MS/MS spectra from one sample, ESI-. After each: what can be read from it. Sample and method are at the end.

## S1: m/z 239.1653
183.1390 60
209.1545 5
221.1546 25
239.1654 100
Ion C14H23O3-, likely [M-H]- of C14H24O3; structure open. (p = 0.94). CE 27.5.

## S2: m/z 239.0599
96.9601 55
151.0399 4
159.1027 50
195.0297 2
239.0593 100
Ion C8H15O6S-, likely [M-H]- of C8H16O6S; structure open. (p = 0.97). CE 27.5.

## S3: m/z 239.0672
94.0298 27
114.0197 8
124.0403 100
Ion C10H11N2O5-, likely [M-H]- of C10H12N2O5; structure open. Class: Carboxylic acids and derivatives. (p = 0.99). CE 27.5.

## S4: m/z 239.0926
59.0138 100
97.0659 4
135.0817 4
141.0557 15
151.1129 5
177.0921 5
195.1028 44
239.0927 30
Ion C12H15O5-, likely [M-H]- of C12H16O5; structure open. (p = 0.99). CE 27.5.
Candidates for C12H16O5 [M-H]-, with the chance of each: O=C(O)CC=CCC1C(=O)CCC1CC(=O)O (in silico), p=12%; 2-carboxyethyl-5-furanpentanoic acid, O=C(O)CCCCc1ccc(CCC(=O)O)o1, p=7%; O=C(O)CC1CCC2OC3CC2(CCC3=O)O1, p=7%; O=C(O)CC1CCC2OC3CC2(CC2OC23)O1, p=5%; 3-methyl-5-carboxypropyl-2-furanpropanoic acid, Cc1cc(CCCC(=O)O)oc1CCC(=O)O, p=3%; something else, p=66%

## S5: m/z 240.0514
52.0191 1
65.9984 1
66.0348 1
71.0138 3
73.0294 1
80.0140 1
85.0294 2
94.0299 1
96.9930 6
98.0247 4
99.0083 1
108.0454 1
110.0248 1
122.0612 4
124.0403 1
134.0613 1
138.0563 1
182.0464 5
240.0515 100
Ion C10H10NO6-, likely [M-H]- of C10H11NO6; structure open. (p = 0.95). CE 27.5.
Candidates for C10H11NO6 [M-H]-, with the chance of each: O=C(O)C=CC(=O)OCCN1C(=O)CCC1=O, p=14%; O=C1CC(CNCC2CC(=O)OC2=O)C(=O)O1, p=4%; something else, p=82%

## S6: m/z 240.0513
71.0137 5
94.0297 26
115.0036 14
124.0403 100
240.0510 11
Ion C10H10NO6-, likely [M-H]- of C10H11NO6; structure open. Class: Carboxylic acids and derivatives. (p = 0.99). CE 27.5.
Candidates for C10H11NO6 [M-H]-, with the chance of each: O=Cc1ccc(CO)n1C(CC(=O)O)C(=O)O (in silico), p=16%; O=C(O)CC(C(=O)O)n1cccc1C(=O)CO (in silico), p=3%; something else, p=81%

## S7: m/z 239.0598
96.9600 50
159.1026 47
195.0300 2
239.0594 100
Ion C8H15O6S-, likely [M-H]- of C8H16O6S; structure open. (p = 0.97). CE 27.5.

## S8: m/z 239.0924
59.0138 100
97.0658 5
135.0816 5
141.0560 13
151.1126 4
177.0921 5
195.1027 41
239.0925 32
Ion C12H15O5-, likely [M-H]- of C12H16O5; structure open. (p = 0.99). CE 27.5.
Candidates for C12H16O5 [M-H]-, with the chance of each: O=C(O)CC=CCC1C(=O)CCC1CC(=O)O (in silico), p=12%; 2-carboxyethyl-5-furanpentanoic acid, O=C(O)CCCCc1ccc(CCC(=O)O)o1, p=7%; O=C(O)CC1CCC2OC3CC2(CCC3=O)O1, p=7%; O=C(O)CC1CCC2OC3CC2(CC2OC23)O1, p=5%; 3-methyl-5-carboxypropyl-2-furanpropanoic acid, Cc1cc(CCCC(=O)O)oc1CCC(=O)O, p=3%; something else, p=66%

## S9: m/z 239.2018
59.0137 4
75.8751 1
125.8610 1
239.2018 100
Ion C15H27O2-, likely [M-H]- of C15H28O2; structure open. (p = 0.91). CE 27.5.

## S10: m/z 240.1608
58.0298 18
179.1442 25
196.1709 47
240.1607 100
Ion C13H22NO3-, likely [M-H]- of C13H23NO3; structure open. (p = 1.00). CE 27.5.

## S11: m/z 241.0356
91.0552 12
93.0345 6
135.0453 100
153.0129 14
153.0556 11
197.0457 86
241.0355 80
Ion C10H9O7-, likely [M-H]- of C10H10O7; structure open. (p = 0.95). CE 27.5.
Candidates for C10H10O7 [M-H]-, with the chance of each: O=C(O)C1CC2C(=O)OC(=O)C2CC1C(=O)O, p=8%; 2-[4,5-bis(carboxymethyl)furan-3-yl]acetic acid, O=C(O)Cc1coc(CC(=O)O)c1CC(=O)O, p=6%; O=C(O)CC12C=CC(O1)C(C(=O)O)C2C(=O)O, p=4%; something else, p=82%

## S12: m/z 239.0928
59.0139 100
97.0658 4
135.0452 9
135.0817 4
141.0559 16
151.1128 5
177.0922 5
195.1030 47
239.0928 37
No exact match. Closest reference: 12-hydroxyjasmonic acid, O=C(O)CC1CCC(=O)C1CC=CCCO ([M-H]- 225.1132), shifted by +13.9793 (+O -H2). So [M-H]- of C12H16O5. The link is tentative. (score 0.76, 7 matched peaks). CE 27.5.

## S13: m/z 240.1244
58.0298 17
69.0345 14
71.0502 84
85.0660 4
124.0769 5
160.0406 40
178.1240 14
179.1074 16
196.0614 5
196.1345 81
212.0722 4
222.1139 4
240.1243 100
Ion C12H18NO4-, likely [M-H]- of C12H19NO4; structure open. (p = 0.93). CE 27.5.

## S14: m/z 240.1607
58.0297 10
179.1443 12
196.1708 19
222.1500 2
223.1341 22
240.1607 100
Ion C13H22NO3-, likely [M-H]- of C13H23NO3; structure open. (p = 0.98). CE 27.5.

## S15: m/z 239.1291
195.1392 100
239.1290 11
Ion C13H19O4-, likely [M-H]- of C13H20O4; structure open. (p = 0.98). CE 27.5.

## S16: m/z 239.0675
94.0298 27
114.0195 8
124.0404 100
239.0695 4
Ion C10H11N2O5-, likely [M-H]- of C10H12N2O5; structure open. (p = 0.99). CE 27.5.

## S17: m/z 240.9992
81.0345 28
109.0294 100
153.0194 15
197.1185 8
Ion C9H5O8-, likely [M-H]- of C9H6O8; structure open. Class: Benzene and substituted derivatives. (p = 0.96). CE 27.5.
Candidates for C9H6O8 [M-H]-, with the chance of each: 4,5-dihydroxybenzene-1,2,3-tricarboxylic acid, O=C(O)c1cc(O)c(O)c(C(=O)O)c1C(=O)O, p=38%; 3,5-dihydroxybenzene-1,2,4-tricarboxylic acid, O=C(O)c1cc(O)c(C(=O)O)c(O)c1C(=O)O, p=8%; 4,6-dihydroxybenzene-1,2,3-tricarboxylic acid, O=C(O)c1c(O)cc(O)c(C(=O)O)c1C(=O)O, p=8%; something else, p=46%

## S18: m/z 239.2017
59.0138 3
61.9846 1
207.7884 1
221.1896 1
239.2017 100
Ion C15H27O2-, likely [M-H]- of C15H28O2; structure open. (p = 0.93). CE 27.5.
Candidates for C15H28O2 [M-H]-, with the chance of each: CC(C)(O)C1CCC2(C)CCCC(C)(O)C2C1, p=34%; something else, p=66%

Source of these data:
Study organism: Coptis chinensis
Acquired on: Q Exactive
Title: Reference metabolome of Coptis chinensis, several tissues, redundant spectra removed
